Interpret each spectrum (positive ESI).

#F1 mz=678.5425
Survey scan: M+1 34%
537.5231 999 C35H69O3+
85.1016 260 C6H13+
184.0729 121 C5H15NO4P+
99.1171 50 C7H15+
282.2790 43 C18H36NO+
113.1325 31
127.1479 22
Identity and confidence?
Ion formula C37H77NO7P+; adduct and structure open. Class: Glycerophospholipids. (p = 0.99). Elutes at 695 s. Energy setting: 25.

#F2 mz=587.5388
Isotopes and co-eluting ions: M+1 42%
95.0858 999 C7H11+
81.0703 893 C6H9+
109.1013 642 C8H13+
121.1012 608 C9H13+
83.0859 509 C6H11+
305.2832 458 C21H37O+
587.5377 445 C39H71O3+ precursor
135.1167 411 C10H15+
97.1014 384 C7H13+
93.0702 363 C7H9+
107.0857 334 C8H11+
97.0650 314 C6H9O+
133.1010 297 C10H13+
79.0547 268 C6H7+
81.0339 253 C5H5O+
119.0855 242 C9H11+
123.1167 234 C9H15+
111.1169 201 C8H15+
149.1323 191 C11H17+
91.0546 164 C7H7+
161.1322 163 C12H17+
147.1166 162 C11H15+
105.0700 149 C8H9+
287.2728 137 C21H35+
265.2520 132 C18H33O+
175.1481 117 C13H19+
137.1321 113 C10H17+
247.2418 101 C18H31+
What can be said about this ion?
Best ion formula, uncertain: C39H71O3+. (p = 0.53). Elutes at 694 s. Energy setting: 25.

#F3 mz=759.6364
184.0729 999 C5H15NO4P+
185.0764 34
86.0968 29
Which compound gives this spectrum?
Fragments are those of a sphingomyelin. Mass fits SM 38:1;O2, C43H87N2O6P, as [M+H]+. Elutes at 696 s. Energy setting: 25.

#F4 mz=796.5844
184.0730 999 C5H15NO4P+
86.0968 34
655.5650 21
What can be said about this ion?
Likely formula C45H82NO8P ([M+H]+, ion C45H83NO8P+). Class: Glycerophospholipids. (p = 1.00). Elutes at 696 s. Energy setting: 25.

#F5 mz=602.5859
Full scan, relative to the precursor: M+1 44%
264.2680 999 C18H34N+
236.2368 272 C16H30N+
602.5900 185 C40H76NO2+ precursor
282.2788 167 C18H36NO+
252.2680 95 C17H34N+
584.5754 87 C40H74NO+ (loss of H2O)
254.2469 40
262.2529 29
224.2370 25
572.5725 24
What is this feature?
Ion formula C40H76NO2+; adduct and structure open. Class: Sphingolipids. (p = 1.00). Elutes at 696 s. Energy setting: 25.

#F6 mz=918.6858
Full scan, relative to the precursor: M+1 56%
264.2680 999 C18H34N+
576.5705 477 C38H74NO2+
184.0730 443
558.5598 129 C38H72NO+
282.2787 126 C18H36NO+
236.2370 115
900.6758 108 C50H94NO12+ (loss of H2O)
185.0767 90
252.2683 88 C17H34N+
292.2991 45
546.5624 37
186.0772 31
560.5750 29
918.6897 28 C50H96NO13+ precursor
733.6121 25
312.3250 22
86.0966 21
Which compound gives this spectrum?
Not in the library, but it fragments like Hex2Cer 36:2;O2 offset by +30.0470 = +C2H6. So [M+H]+ of C50H95NO13. Treat the relationship as a lead only. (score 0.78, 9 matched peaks). Elutes at 696 s. Energy setting: 25.

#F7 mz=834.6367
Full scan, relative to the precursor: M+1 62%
184.0729 999 C5H15NO4P+
834.6337 63 C49H89NO7P+ precursor
86.0968 41 C5H12N+
Identity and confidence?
Likely formula C49H88NO7P ([M+H]+, ion C49H89NO7P+). (p = 0.95). Elutes at 694 s. Energy setting: 25.

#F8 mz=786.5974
184.0729 999 C5H15NO4P+
185.0766 105
86.0968 34
Annotation?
Ion formula C44H85NO8P+; adduct and structure open. Class: Glycerophospholipids. (p = 1.00). Elutes at 697 s. Energy setting: 25.

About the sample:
Sample origin: Homo sapiens
MS platform: ABI Sciex 6600 TripleTOF
Strain: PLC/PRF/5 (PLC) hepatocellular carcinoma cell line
Material: Cultured cells
Genotype: circLARP2 knockout
This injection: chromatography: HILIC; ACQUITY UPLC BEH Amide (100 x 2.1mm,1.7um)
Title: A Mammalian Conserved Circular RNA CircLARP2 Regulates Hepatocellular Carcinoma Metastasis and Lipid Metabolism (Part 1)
